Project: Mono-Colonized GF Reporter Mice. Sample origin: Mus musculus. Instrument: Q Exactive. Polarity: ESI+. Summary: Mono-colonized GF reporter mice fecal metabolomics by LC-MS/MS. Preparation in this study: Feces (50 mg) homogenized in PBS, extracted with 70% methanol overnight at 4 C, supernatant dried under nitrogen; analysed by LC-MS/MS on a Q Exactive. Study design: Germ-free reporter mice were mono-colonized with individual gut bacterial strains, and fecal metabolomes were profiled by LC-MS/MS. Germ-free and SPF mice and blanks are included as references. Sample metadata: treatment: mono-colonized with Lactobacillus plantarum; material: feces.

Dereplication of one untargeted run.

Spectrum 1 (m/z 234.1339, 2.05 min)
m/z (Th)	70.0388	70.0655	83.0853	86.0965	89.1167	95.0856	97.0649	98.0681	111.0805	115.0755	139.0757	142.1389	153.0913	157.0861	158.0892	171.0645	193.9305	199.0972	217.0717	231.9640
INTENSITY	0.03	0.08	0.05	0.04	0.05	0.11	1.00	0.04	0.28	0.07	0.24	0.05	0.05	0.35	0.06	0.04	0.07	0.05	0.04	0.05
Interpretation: Ion C10H20NO5+, likely [M+NH4]+ of C10H16O5; structure open. Class: Lactones.
Assigned peaks: 199.0972: C10H15O4+ | 171.0645: C8H11O4+ | 157.0861: C8H13O3+ | 153.0913: C9H13O2+ | 139.0757: C8H11O2+ | 115.0755: C6H11O2+ | 111.0805: C7H11O+ | 97.0649: C6H9O+ | 95.0856: C7H11+ | 83.0853: C6H11+

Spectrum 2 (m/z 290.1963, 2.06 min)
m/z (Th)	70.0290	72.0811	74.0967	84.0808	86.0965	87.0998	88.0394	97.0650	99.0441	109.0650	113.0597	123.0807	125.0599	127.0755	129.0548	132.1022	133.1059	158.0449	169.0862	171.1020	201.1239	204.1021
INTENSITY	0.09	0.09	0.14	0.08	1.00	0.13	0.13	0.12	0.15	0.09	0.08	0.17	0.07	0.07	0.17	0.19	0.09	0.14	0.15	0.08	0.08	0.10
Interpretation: Composition C14H28NO5+; not identified further. Class: Carboxylic acids and derivatives.
Assigned peaks: 171.1020: C9H15O3+ | 158.0449: C6H8NO4+ | 132.1022: C6H14NO2+ | 129.0548: C6H9O3+ | 127.0755: C7H11O2+ | 125.0599: C7H9O2+ | 123.0807: C8H11O+ | 113.0597: C6H9O2+ | 109.0650: C7H9O+ | 99.0441: C5H7O2+ | 97.0650: C6H9O+ | 88.0394: C3H6NO2+ | 86.0965: C5H12N+ | 84.0808: C5H10N+ | 74.0967: C4H12N+ | 72.0811: C4H10N+ | 70.0290: C3H4NO+

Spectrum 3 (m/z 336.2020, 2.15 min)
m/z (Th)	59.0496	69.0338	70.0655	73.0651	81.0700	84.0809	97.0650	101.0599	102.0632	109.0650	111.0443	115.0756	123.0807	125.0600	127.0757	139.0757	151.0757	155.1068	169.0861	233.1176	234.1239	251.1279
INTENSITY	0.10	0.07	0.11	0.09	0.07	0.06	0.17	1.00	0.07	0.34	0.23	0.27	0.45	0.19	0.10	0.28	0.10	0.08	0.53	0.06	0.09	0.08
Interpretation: Ion C15H30NO7+, likely [M+NH4]+ of C15H26O7; structure open.
Assigned peaks: 251.1279: C14H19O4+ | 233.1176: C14H17O3+ | 169.0861: C9H13O3+ | 155.1068: C9H15O2+ | 151.0757: C9H11O2+ | 139.0757: C8H11O2+ | 127.0757: C7H11O2+ | 125.0600: C7H9O2+ | 123.0807: C8H11O+ | 115.0756: C6H11O2+ | 111.0443: C6H7O2+ | 109.0650: C7H9O+ | 101.0599: C5H9O2+ | 97.0650: C6H9O+ | 81.0700: C6H9+ | 73.0651: C4H9O+ | 69.0338: C4H5O+ | 59.0496: C3H7O+

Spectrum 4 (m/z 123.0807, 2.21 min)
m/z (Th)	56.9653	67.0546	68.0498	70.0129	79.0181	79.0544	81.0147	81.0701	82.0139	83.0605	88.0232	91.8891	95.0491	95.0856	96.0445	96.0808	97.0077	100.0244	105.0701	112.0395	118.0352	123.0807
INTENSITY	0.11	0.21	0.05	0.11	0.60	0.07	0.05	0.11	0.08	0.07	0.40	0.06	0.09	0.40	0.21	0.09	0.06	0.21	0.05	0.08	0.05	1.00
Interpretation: Ion C8H11O+, likely [M+H]+ of C8H10O; structure open.
Assigned peaks: 123.0807: precursor | 105.0701: C8H9+ | 95.0856: C7H11+ | 95.0491: C6H7O+ | 81.0701: C6H9+ | 79.0544: C6H7+ | 79.0181: C5H3O+ | 67.0546: C5H7+

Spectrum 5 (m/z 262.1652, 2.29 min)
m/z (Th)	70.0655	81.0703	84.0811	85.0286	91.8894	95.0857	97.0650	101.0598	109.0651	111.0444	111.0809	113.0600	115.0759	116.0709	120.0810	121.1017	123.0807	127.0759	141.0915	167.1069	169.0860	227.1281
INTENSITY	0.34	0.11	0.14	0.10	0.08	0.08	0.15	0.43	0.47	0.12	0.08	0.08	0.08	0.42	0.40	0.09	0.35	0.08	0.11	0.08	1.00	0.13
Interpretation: Composition C12H24NO5+; not identified further.
Assigned peaks: 227.1281: C12H19O4+ | 169.0860: C9H13O3+ | 167.1069: C10H15O2+ | 141.0915: C8H13O2+ | 127.0759: C7H11O2+ | 123.0807: C8H11O+ | 121.1017: C9H13+ | 115.0759: C6H11O2+ | 113.0600: C6H9O2+ | 111.0809: C7H11O+ | 111.0444: C6H7O2+ | 109.0651: C7H9O+ | 101.0598: C5H9O2+ | 97.0650: C6H9O+ | 95.0857: C7H11+ | 85.0286: C4H5O2+ | 81.0703: C6H9+
